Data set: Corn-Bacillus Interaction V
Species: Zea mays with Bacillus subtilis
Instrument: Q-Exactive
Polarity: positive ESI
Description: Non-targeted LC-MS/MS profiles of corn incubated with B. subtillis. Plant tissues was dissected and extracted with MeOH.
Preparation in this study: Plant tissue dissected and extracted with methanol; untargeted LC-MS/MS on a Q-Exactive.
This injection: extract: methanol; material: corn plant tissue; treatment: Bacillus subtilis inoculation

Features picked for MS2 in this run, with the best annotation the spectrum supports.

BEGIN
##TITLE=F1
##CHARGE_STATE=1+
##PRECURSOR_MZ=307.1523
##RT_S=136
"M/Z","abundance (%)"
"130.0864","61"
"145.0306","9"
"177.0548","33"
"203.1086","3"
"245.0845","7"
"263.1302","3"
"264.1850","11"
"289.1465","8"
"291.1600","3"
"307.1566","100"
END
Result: Unknown.

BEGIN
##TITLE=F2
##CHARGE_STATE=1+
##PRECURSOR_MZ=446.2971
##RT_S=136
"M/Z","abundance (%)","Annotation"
"87.0442","14","C4H7O2+"
"89.0598","100","C4H9O2+"
"90.0631","6",""
"131.0719","5",""
"133.0860","67","C6H13O3+"
"134.0911","5",""
"140.0698","3",""
"177.1123","20","C8H17O4+"
"429.2761","5",""
END
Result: Ion C19H44NO10+, likely [M+NH4]+ of C19H40O10; structure open. Estimated probability 0.99.
Possible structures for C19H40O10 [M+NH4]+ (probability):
- CC(O)COCCOCCOCCOCCOCCOCCOCCOCCO: 0.27
- CC(CO)OCCOCCOCCOCCOCCOCCOCCOCCO (in silico): 0.09
- nonaethylene glycol monomethyl ether, COCCOCCOCCOCCOCCOCCOCCOCCOCCO: 0.07
- OCCCOCCOCCOCCOCCOCCOCCOCCOCCO (in silico): 0.04
- other: 0.53

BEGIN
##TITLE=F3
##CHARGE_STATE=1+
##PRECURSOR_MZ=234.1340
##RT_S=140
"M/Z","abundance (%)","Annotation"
"89.0598","5","C4H9O2+"
"111.0442","21","C6H7O2+"
"129.0548","7","C6H9O3+"
"155.0705","33","C8H11O3+"
"156.0739","4",""
"173.0811","51","C8H13O4+"
"174.0845","5",""
"199.0966","7","C10H15O4+"
"217.1075","100","C10H17O5+"
"218.1107","15",""
END
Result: Ion formula C10H20NO5+; adduct and structure open. Estimated probability 1.00.
